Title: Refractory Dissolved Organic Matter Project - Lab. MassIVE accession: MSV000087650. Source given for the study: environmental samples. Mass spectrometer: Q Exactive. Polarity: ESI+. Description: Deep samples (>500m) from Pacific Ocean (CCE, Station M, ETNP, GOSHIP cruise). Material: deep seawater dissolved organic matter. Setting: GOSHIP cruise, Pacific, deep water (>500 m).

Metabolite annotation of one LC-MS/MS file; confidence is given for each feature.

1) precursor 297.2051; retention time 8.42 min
95.085:18[C7H11+] 109.101:31[C8H13+] 121.101:17[C9H13+] 123.080:15[C8H11O+] 123.116:18[C9H15+] 137.096:19[C9H13O+] 153.054:21[C8H9O3+] 167.106:30[C10H15O2+] 233.189:51[C16H25O+] 243.174:25[C17H23O+] 251.200:34[C16H27O2+] 261.184:100[C17H25O2+] 279.195:53[C17H27O3+] 279.230:23
Interpretation: Ion formula C17H29O4+; adduct and structure open. (p = 0.99)

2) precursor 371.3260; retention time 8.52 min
268.263:100[C17H34NO+] 335.183:3 353.175:2 353.212:2
Interpretation: Ion formula C21H43N2O3+; adduct and structure open. (p = 1.00)

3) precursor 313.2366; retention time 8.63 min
83.085:18[C6H11+] 95.085:24[C7H11+] 109.101:100[C8H13+] 123.116:38[C9H15+] 127.111:18[C8H15O+] 135.117:19[C10H15+] 137.132:24[C10H17+] 143.106:22[C8H15O2+] 149.132:26[C11H17+] 151.148:31[C11H19+] 171.102:16[C9H15O3+] 191.179:26[C14H23+] 231.210:47[C17H27+] 249.221:20[C17H29O+]
Interpretation: C18H33O4+; most likely C18H32O4 as [M+H]+. No structure assigned. (p = 0.81)

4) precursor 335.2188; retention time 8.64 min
111.005:2[C3H4NaO3+] 123.080:1 191.106:1 247.203:40[C15H28NaO+] 248.206:8 273.218:12[C17H30NaO+] 274.222:2 289.214:4[C17H30NaO2+] 317.174:3 317.208:44[C18H30NaO3+] 317.243:2 318.211:9 335.219:100[C18H32NaO4+ precursor]
Interpretation: C18H32NaO4+; most likely C18H32O4 as [M+Na]+. No structure assigned. (p = 0.96)

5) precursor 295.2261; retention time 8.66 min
95.085:19[C7H11+] 109.101:51[C8H13+] 111.044:25[C6H7O2+] 121.101:18[C9H13+] 123.080:17[C8H11O+] 123.116:20[C9H15+] 135.116:19[C10H15+] 137.096:16[C9H13O+] 149.132:100[C11H17+] 219.174:17[C15H23O+] 249.184:20[C16H25O2+] 277.179:28 277.215:33[C18H29O2+] 295.225:61[C18H31O3+ precursor]
Interpretation: Ion formula C18H31O3+; adduct and structure open. (p = 1.00)

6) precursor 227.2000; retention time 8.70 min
69.069:15[C5H9+] 83.085:12[C6H11+] 95.085:37[C7H11+] 107.085:14[C8H11+] 109.101:41[C8H13+] 121.101:33[C9H13+] 123.116:29[C9H15+] 135.116:31 149.132:45[C11H17+] 151.148:100[C11H19+] 171.116:12 191.179:85[C14H23+] 209.164:26 227.199:20[C14H27O2+ precursor]
Interpretation: C14H27O2+; most likely C14H26O2 as [M+H]+. No structure assigned. (p = 0.97)

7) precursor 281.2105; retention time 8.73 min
95.085:6[C7H11+] 107.085:5[C8H11+] 109.064:4[C7H9O+] 109.101:7[C8H13+] 121.101:6[C9H13+] 125.132:4[C9H17+] 135.116:6[C10H15+] 137.132:8[C10H17+] 147.116:5[C11H15+] 177.163:24[C13H21+] 187.147:6[C14H19+] 205.158:6[C14H21O+] 263.200:12[C17H27O2+] 281.210:100[C17H29O3+ precursor]
Interpretation: Ion formula C17H29O3+; adduct and structure open. (p = 0.99)

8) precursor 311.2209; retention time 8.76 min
95.085:7[C7H11+] 109.101:6[C8H13+] 123.116:5[C9H15+] 137.096:5[C9H13O+] 137.132:15[C10H17+] 163.111:6[C11H15O+] 181.122:18[C11H17O2+] 229.194:6[C17H25+] 247.205:53[C17H27O+] 257.189:15[C18H25O+] 265.215:36[C17H29O2+] 275.200:100[C18H27O2+] 293.210:29[C18H29O3+] 311.221:9[C18H31O4+ precursor]
Interpretation: Ion formula C18H31O4+; adduct and structure open. (p = 0.99)

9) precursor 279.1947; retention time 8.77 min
95.085:12[C7H11+] 109.101:18[C8H13+] 123.080:11[C8H11O+] 123.116:11[C9H15+] 149.096:12[C10H13O+] 163.111:19[C11H15O+] 167.070:10[C9H11O3+] 191.106:18[C12H15O2+] 205.122:10[C13H17O2+] 205.158:27[C14H21O+] 219.174:10[C15H23O+] 223.132:27[C13H19O3+] 261.184:17[C17H25O2+] 279.195:100[C17H27O3+ precursor]
Interpretation: Ion formula C17H27O3+; adduct and structure open. (p = 1.00)

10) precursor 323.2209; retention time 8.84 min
109.101:11[C8H13+] 111.044:11[C6H7O2+] 121.101:10[C9H13+] 137.096:17[C9H13O+] 151.111:19[C10H15O+] 151.148:20[C11H19+] 177.127:39[C12H17O+] 209.153:10[C13H21O2+] 269.190:45[C19H25O+] 277.216:31[C18H29O2+] 287.200:100[C19H27O2+] 288.203:10 305.211:64[C19H29O3+] 323.219:34[C19H31O4+ precursor]
Interpretation: Ion formula C19H31O4+; adduct and structure open. (p = 0.99)

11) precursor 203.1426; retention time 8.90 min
81.069:4[C6H9+] 83.049:3[C5H7O+] 121.101:3[C9H13+] 133.101:1[C10H13+] 145.101:1[C11H13+] 147.080:2[C10H11O+] 147.117:1[C11H15+] 157.101:1[C12H13+] 161.096:5[C11H13O+] 161.132:1[C12H17+] 175.111:2[C12H15O+] 175.148:1[C13H19+] 185.132:3[C14H17+] 203.142:100[C14H19O+ precursor]
Interpretation: Ion formula C14H19O+; adduct and structure open. (p = 1.00)

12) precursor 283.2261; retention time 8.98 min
95.085:22[C7H11+] 109.101:78[C8H13+] 123.080:15 123.116:20[C9H15+] 125.096:12[C8H13O+] 135.116:13[C10H15+] 141.091:16[C8H13O2+] 149.132:26[C11H17+] 151.148:13[C11H19+] 189.163:24 219.210:20[C16H27+] 229.195:22[C17H25+] 247.205:23[C17H27O+] 265.216:100[C17H29O2+]
Interpretation: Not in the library, but it fragments like FA 18:2;O offset by -14.0157 = -CH2. So [M+H]+ of C17H30O3. The scaffold is a hypothesis.

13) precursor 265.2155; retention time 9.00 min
95.085:10[C7H11+] 109.101:19[C8H13+] 121.101:8[C9H13+] 123.080:23[C8H11O+] 123.116:13[C9H15+] 125.096:9[C8H13O+] 137.096:14[C9H13O+] 177.127:9[C12H17O+] 179.142:11[C12H19O+] 189.163:10[C14H21+] 205.158:9[C14H21O+] 229.194:11[C17H25+] 247.205:17[C17H27O+] 265.215:100[C17H29O2+ precursor]
Interpretation: Ion formula C17H29O2+; adduct and structure open. (p = 0.99) May be an in-source fragment of 12.

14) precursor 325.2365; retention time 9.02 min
109.101:10[C8H13+] 137.096:14[C9H13O+] 151.148:31[C11H19+] 155.106:10[C9H15O2+] 177.127:12[C12H17O+] 179.143:9[C12H19O+] 195.138:8[C12H19O2+] 261.221:54[C18H29O+] 271.205:14[C19H27O+] 279.231:29[C18H31O2+] 289.216:100[C19H29O2+] 290.219:9 307.227:24[C19H31O3+] 325.235:15[C19H33O4+ precursor]
Interpretation: C19H33O4+; most likely C19H32O4 as [M+H]+. No structure assigned. (p = 0.91)

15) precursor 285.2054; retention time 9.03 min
109.100:19[C8H13+] 159.117:21 173.131:20[C13H17+] 189.163:50[C14H21+] 207.174:36[C14H23O+] 217.158:31[C15H21O+] 225.127:27 225.163:19 235.169:100[C15H23O2+] 243.137:24 253.179:20[C15H25O3+] 267.136:31 267.173:27 271.190:34[C15H27O4+]
Interpretation: Ion formula C16H29O4+; adduct and structure open. (p = 0.91)

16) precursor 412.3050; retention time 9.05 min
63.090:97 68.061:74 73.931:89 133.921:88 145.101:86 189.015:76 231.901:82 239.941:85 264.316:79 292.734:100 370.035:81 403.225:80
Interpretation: No confident match or formula.

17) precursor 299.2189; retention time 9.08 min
109.101:4[C8H13+] 127.111:14[C8H15O+] 139.111:4[C9H15O+] 156.138:5 249.184:4 299.220:100[C15H32NaO4+ precursor]
Interpretation: C15H32NaO4+; most likely C15H32O4 as [M+Na]+. No structure assigned. Another ion of the same compound would help confirm this. (p = 0.92)

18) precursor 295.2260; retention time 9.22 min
95.085:11[C7H11+] 109.101:34[C8H13+] 121.101:9[C9H13+] 123.116:10[C9H15+] 135.116:9[C10H15+] 137.096:13[C9H13O+] 149.132:100[C11H17+] 191.179:7[C14H23+] 201.163:13[C15H21+] 219.174:17[C15H23O+] 235.205:10[C16H27O+] 259.205:12[C18H27O+] 277.215:25[C18H29O2+] 295.226:62[C18H31O3+ precursor]
Interpretation: Ion formula C18H31O3+; adduct and structure open. (p = 1.00)

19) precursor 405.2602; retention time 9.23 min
67.948:1 182.837:1 269.294:1 273.894:1 293.157:1 317.243:23[C19H34NaO2+] 339.402:1 343.259:9[C21H36NaO2+] 347.217:1[C19H32NaO4+] 347.256:1 359.256:2 361.271:2[C21H38NaO3+] 387.249:14[C22H36NaO4+] 405.261:100[C22H38NaO5+ precursor]
Interpretation: C22H38NaO5+; most likely C22H38O5 as [M+Na]+. No structure assigned. (p = 0.95)

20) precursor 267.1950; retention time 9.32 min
85.064:8[C5H9O+] 95.085:10[C7H11+] 109.101:13[C8H13+] 111.044:8[C6H7O2+] 121.101:12[C9H13+] 123.080:15[C8H11O+] 123.116:8[C9H15+] 135.116:7[C10H15+] 137.096:17[C9H13O+] 139.111:8[C9H15O+] 189.163:7[C14H21+] 235.169:11[C15H23O2+] 249.184:60[C16H25O2+] 267.194:100[C16H27O3+ precursor]
Interpretation: Ion formula C16H27O3+; adduct and structure open. (p = 1.00)

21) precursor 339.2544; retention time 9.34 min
95.085:18[C7H11+] 109.101:25[C8H13+] 121.101:11[C9H13+] 123.116:17[C9H15+] 149.132:12[C11H17+] 151.148:13[C11H19+] 163.148:10[C12H19+] 194.117:11 275.236:34[C19H31O+] 285.221:11[C20H29O+] 293.247:22[C19H33O2+] 303.231:100[C20H31O2+] 321.241:37[C20H33O3+] 321.278:15
Interpretation: Ion formula C20H35O4+; adduct and structure open. (p = 1.00)

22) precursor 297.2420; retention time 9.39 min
95.085:12[C7H11+] 109.101:43[C8H13+] 123.116:18[C9H15+] 135.117:9[C10H15+] 137.096:16[C9H13O+] 137.132:11[C10H17+] 139.111:14[C9H15O+] 149.132:29[C11H17+] 151.148:11[C11H19+] 203.179:14[C15H23+] 233.226:23[C17H29+] 243.210:13[C18H27+] 261.221:21[C18H29O+] 279.231:100[C18H31O2+]
Interpretation: C18H33O3+; most likely C18H32O3 as [M+H]+. No structure assigned. (p = 0.77)

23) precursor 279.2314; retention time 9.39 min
95.085:5[C7H11+] 109.101:10[C8H13+] 121.101:8[C9H13+] 123.116:6[C9H15+] 135.116:7[C10H15+] 137.096:29[C9H13O+] 139.111:9[C9H15O+] 149.132:8[C11H17+] 151.111:9[C10H15O+] 193.158:9[C13H21O+] 219.174:6[C15H23O+] 243.209:6[C18H27+] 261.221:16[C18H29O+] 279.230:100[C18H31O2+ precursor]
Interpretation: Ion formula C18H31O2+; adduct and structure open. (p = 1.00)

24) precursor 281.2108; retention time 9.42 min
115.039:78[C5H7O3+] 133.101:6[C10H13+] 137.096:6[C9H13O+] 151.112:12[C10H15O+] 161.096:5 179.106:44[C11H15O2+] 193.122:43[C12H17O2+] 207.138:6[C13H19O2+] 207.174:6[C14H23O+] 211.133:15[C12H19O3+] 221.190:10[C15H25O+] 225.148:17[C13H21O3+] 249.185:11[C16H25O2+] 281.211:100[C17H29O3+ precursor]
Interpretation: Ion formula C17H29O3+; adduct and structure open. (p = 0.96)

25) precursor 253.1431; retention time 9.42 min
115.039:17[C5H7O3+] 133.101:17[C10H13+] 137.059:22[C8H9O2+] 147.117:8[C11H15+] 153.054:36[C8H9O3+] 165.054:100[C9H9O3+] 175.111:17[C12H15O+] 177.127:15[C12H17O+] 193.122:53[C12H17O2+] 197.080:29[C10H13O4+] 203.106:10[C13H15O2+] 221.117:92[C13H17O3+] 239.127:9[C13H19O4+] 253.144:13[C14H21O4+ precursor]
Interpretation: Ion formula C14H21O4+; adduct and structure open. (p = 1.00)

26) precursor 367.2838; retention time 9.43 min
95.085:54[C7H11+] 109.101:100[C8H13+] 111.116:42[C8H15+] 121.101:50[C9H13+] 123.116:80[C9H15+] 135.116:39[C10H15+] 149.132:51[C11H17+] 163.148:40[C12H19+] 303.268:44[C21H35O+] 307.226:39[C19H31O3+] 321.279:46 331.263:78 335.222:41 349.274:49
Interpretation: Ion formula C22H39O4+; adduct and structure open. (p = 0.98)

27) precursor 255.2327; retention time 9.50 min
69.070:40[C5H9+] 95.085:57[C7H11+] 109.101:100[C8H13+] 111.116:45[C8H15+] 113.096:28[C7H13O+] 121.101:32[C9H13+] 123.116:80[C9H15+] 135.116:50[C10H15+] 137.132:41[C10H17+] 149.132:59 163.148:44 177.163:72[C13H21+] 219.210:52[C16H27+] 255.232:31[C16H31O2+ precursor]
Interpretation: Ion formula C16H31O2+; adduct and structure open. (p = 1.00)

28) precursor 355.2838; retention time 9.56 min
69.069:12[C5H9+] 83.085:16[C6H11+] 95.085:29[C7H11+] 97.101:15[C7H13+] 109.101:100[C8H13+] 111.116:12[C8H15+] 123.116:38[C9H15+] 135.117:12[C10H15+] 137.132:21[C10H17+] 149.132:23[C11H17+] 151.148:58[C11H19+] 177.163:11[C13H21+] 191.179:13[C14H23+] 291.268:20[C20H35O+]
Interpretation: C21H39O4+; most likely C21H38O4 as [M+H]+. No structure assigned. (p = 0.81)

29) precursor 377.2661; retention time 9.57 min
289.249:16[C18H34NaO+] 315.265:6[C20H36NaO+] 317.245:1 331.259:1[C20H36NaO2+] 359.255:23[C21H36NaO3+] 377.266:100[C21H38NaO4+ precursor]
Interpretation: C21H38NaO4+; most likely C21H38O4 as [M+Na]+. No structure assigned. (p = 0.98).
Candidates for C21H38O4 [M+Na]+, with the chance of each: Rioprostil, CCCCC(C)(O)CC=CC1C(O)CC(=O)C1CCCCCCCO: 12% | CCCCC(CC)CC(C)=CC1(CC)CC(CC)C(CC(=O)O)OO1: 6% | not listed: 82%

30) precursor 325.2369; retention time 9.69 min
95.085:30[C7H11+] 109.101:44[C8H13+] 121.101:21[C9H13+] 123.116:28[C9H15+] 135.117:18[C10H15+] 137.132:18[C10H17+] 149.132:22[C11H17+] 163.148:38[C12H19+] 265.216:32[C17H29O2+] 269.189:18 275.200:25[C18H27O2+] 289.214:37[C19H29O2+] 293.211:100[C18H29O3+] 307.262:21
Interpretation: Ion formula C19H33O4+; adduct and structure open. (p = 1.00)
